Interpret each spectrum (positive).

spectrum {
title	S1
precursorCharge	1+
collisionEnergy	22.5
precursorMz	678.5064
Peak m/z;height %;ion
184.073;100.0;C5H15NO4P+
185.076;2.4;
678.504;4.5;C36H73NO8P+ precursor
}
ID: C36H73NO8P+; most likely C36H72NO8P as [M+H]+. No structure assigned. tR 6.8 min.

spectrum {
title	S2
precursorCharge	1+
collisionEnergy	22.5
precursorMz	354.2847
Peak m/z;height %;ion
59.049;6.6;C3H7O+
87.044;5.1;C4H7O2+
101.096;3.7;
103.075;100.0;C5H11O2+
119.070;4.6;C5H11O3+
163.133;3.8;
175.133;9.1;C9H19O3+ (C8H21NO3 lost)
}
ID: C17H40NO6+; most likely C17H36O6 as [M+NH4]+. No structure assigned. tR 6.8 min.
Ranked candidates for C17H36O6 [M+NH4]+: CCCCOCCOCCOCOCCOCCOCCCC, p=28% | other, p=72%

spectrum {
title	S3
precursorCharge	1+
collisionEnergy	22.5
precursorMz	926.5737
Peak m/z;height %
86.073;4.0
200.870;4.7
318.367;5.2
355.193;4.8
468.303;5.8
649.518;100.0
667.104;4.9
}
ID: [M+NH4]+ of PI 40:7, C49H81O13P (rule-based lipid annotation). tR 6.9 min.

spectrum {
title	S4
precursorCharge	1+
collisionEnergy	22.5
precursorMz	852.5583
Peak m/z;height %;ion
63.945;2.7;
88.112;3.0;
95.086;3.9;
184.073;14.9;C5H15NO4P+
353.305;3.7;
385.276;2.8;
575.503;100.0;C37H67O4+
697.842;2.4;
765.437;11.3;
}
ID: C43H83NO13P+; most likely C43H79O13P as [M+NH4]+. No structure assigned. tR 6.9 min.

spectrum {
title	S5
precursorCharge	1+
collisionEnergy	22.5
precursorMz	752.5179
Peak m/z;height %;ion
86.096;31.2;C5H12N+
88.112;27.4;C5H14N+
146.982;83.4;C2H5NaO4P+
171.861;7.5;
184.073;58.9;
194.897;7.6;
313.273;9.5;C19H37O3+
329.888;6.9;
441.376;8.2;
453.707;8.3;
547.475;15.6;
569.453;100.0;
693.449;71.8;C37H67NaO8P+ (C3H9N lost)
752.518;88.8;C40H76NNaO8P+ precursor
}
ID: C40H76NNaO8P+; most likely C40H76NO8P as [M+Na]+. No structure assigned. Class: Glycerophospholipids. tR 6.9 min.

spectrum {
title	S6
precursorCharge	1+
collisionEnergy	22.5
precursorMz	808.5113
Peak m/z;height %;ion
81.070;4.4;C6H9+
93.070;3.6;
95.085;4.5;C7H11+
109.101;3.2;
184.074;6.2;
239.237;3.5;
313.272;7.2;C19H37O3+
623.503;100.0;
}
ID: Lipid: PS 38:6 (C44H74NO10P, [M+H]+). tR 6.9 min.

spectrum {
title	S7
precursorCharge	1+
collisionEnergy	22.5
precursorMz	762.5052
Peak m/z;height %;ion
88.112;2.2;
95.085;2.7;
107.085;2.4;
184.073;35.3;C5H15NO4P+
433.779;2.9;
621.487;100.0;C41H65O4+ (C2H8NO4P lost)
}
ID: Composition C43H73NO8P+; not identified further. tR 6.9 min.

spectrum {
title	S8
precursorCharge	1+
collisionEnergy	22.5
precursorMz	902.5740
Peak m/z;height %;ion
88.056;2.0;
191.178;2.0;
249.229;2.6;
313.272;2.9;
339.289;12.0;C21H39O3+
436.503;2.4;
454.546;2.4;
625.421;4.7;C35H62O7P+
625.519;100.0;
}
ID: phosphatidylinositol; PI 38:5; C47H81O13P; [M+NH4]+. tR 6.9 min.

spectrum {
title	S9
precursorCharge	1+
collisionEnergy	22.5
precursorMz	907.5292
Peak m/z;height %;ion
99.942;2.3;
119.083;2.2;
165.057;2.2;
194.190;2.1;
281.898;2.4;
283.019;100.0;C6H13NaO9P+
294.140;2.6;
417.792;2.7;
463.799;2.8;
625.518;12.9;
647.503;19.0;
701.928;2.5;
771.019;2.8;
900.982;2.8;
907.526;23.2;C47H81NaO13P+ precursor
}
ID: C47H81NaO13P+; most likely C47H81O13P as [M+Na]+. No structure assigned. Class: Glycerophospholipids. tR 6.9 min.

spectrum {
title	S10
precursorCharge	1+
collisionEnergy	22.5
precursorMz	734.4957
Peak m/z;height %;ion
61.055;4.0;
81.070;3.4;
95.086;2.1;
184.073;5.6;
185.077;2.2;
237.222;3.6;
239.238;3.5;
311.259;3.6;
324.255;3.6;
549.488;100.0;C35H65O4+ (C3H8NO6P lost)
}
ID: phosphatidylserine; PS 32:1; C38H72NO10P; [M+H]+. tR 6.9 min.

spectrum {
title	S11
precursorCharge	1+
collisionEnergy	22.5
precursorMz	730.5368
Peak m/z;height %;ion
184.073;100.0;C5H15NO4P+
730.538;5.0;C40H77NO8P+ precursor
}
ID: Composition C40H77NO8P+; not identified further. tR 7.0 min.

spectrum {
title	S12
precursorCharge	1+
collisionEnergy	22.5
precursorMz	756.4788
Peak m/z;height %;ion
88.112;3.3;
99.002;2.1;
120.967;2.6;
135.969;2.0;
184.073;100.0;
185.077;13.4;
207.998;73.0;C3H8NNaO6P+
223.280;2.2;
431.174;2.4;
549.487;14.0;
571.470;4.3;
}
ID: Composition C38H72NNaO10P+; not identified further. tR 7.0 min.

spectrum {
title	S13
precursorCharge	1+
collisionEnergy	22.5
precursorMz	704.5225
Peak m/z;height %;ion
184.073;100.0;C5H15NO4P+
704.522;5.8;C38H75NO8P+ precursor
}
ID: C38H75NO8P+; most likely C38H74NO8P as [M+H]+. No structure assigned. tR 7.0 min.

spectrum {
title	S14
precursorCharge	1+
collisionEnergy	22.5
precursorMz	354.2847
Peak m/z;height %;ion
59.049;5.1;C3H7O+
87.044;5.2;C4H7O2+
88.112;2.6;
103.075;100.0;C5H11O2+
119.070;6.4;C5H11O3+
163.133;4.2;C8H19O3+ (C9H21NO3 lost)
175.133;8.7;C9H19O3+ (C8H21NO3 lost)
}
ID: C17H40NO6+; most likely C17H36O6 as [M+NH4]+. No structure assigned. tR 7.0 min.
Ranked candidates for C17H36O6 [M+NH4]+: CCCCOCCOCCOCOCCOCCOCCCC, p=28% | other, p=72%

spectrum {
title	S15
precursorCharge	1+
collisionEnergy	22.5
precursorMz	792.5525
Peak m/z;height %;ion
184.073;100.0;C5H15NO4P+
532.153;2.0;
}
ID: Tentative composition C45H79NO8P+. tR 7.0 min.

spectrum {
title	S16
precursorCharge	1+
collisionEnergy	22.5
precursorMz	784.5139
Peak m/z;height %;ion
57.070;3.4;
71.086;2.3;
81.070;2.4;
88.039;3.6;
95.086;2.8;
97.101;2.2;
109.101;2.3;
119.085;3.3;
184.074;3.3;
185.076;2.2;
203.180;3.2;
203.825;2.1;
239.238;3.5;
313.273;44.8;C19H37O3+
374.269;2.2;
587.396;2.3;
599.503;100.0;C39H67O4+ (C3H8NO6P lost)
643.468;11.2;C36H68O7P+ (C6H7NO3 lost)
741.447;3.6;
}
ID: PS 36:4, C42H74NO10P, [M+H]+; phosphatidylserine by its class-specific fragments. tR 7.0 min.

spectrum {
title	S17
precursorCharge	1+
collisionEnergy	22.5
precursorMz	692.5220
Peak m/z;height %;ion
184.073;100.0;C5H15NO4P+
185.077;16.3;
186.078;11.3;
692.518;2.9;C37H75NO8P+ precursor
}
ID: phosphatidylcholine; PC 29:0; C37H74NO8P; [M+H]+. Only the total of carbons and double bonds is known. tR 7.0 min.

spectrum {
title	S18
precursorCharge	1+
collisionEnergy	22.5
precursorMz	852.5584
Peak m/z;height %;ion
63.945;4.2;
339.289;3.3;
575.504;100.0;C37H67O4+
754.527;3.5;
}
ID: C43H83NO13P+; most likely C43H79O13P as [M+NH4]+. No structure assigned. tR 7.0 min.

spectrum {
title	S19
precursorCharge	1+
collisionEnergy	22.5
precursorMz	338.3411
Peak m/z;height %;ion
60.081;100.0;C3H10N+
97.101;7.4;C7H13+
197.245;6.2;
261.074;6.4;
321.315;13.2;C22H41O+ (NH3 lost)
338.343;52.8;C22H44NO+ precursor
}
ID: Composition C22H44NO+; not identified further. tR 7.0 min.

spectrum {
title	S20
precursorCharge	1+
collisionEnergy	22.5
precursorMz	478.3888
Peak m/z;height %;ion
88.112;100.0;C5H14N+
102.128;2.8;
}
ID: Composition C29H52NO4+; not identified further. tR 7.1 min.

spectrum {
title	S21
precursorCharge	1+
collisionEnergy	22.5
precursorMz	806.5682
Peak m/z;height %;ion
120.966;2.7;
184.073;100.0;C5H15NO4P+
207.998;33.3;
599.505;3.8;
621.485;10.1;
719.454;2.7;
806.561;3.4;C46H81NO8P+ precursor
}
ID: [M+H]+ of PC 38:6, C46H80NO8P (rule-based lipid annotation). tR 7.1 min.

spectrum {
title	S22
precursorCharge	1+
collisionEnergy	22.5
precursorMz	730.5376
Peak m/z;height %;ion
184.073;100.0;C5H15NO4P+
730.538;5.5;C40H77NO8P+ precursor
}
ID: Composition C40H77NO8P+; not identified further. Class: Glycerophospholipids. tR 7.1 min.

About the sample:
Organism or sample type: Homo sapiens
Instrument: Thermo Q Exactive Orbitrap
Method: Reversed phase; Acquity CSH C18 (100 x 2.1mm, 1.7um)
Time: 24 h
Material: HepG2 cells
Treatment: desaturase inhibitor
Strain: HepG2
Sample: variable: SDC_i
Title: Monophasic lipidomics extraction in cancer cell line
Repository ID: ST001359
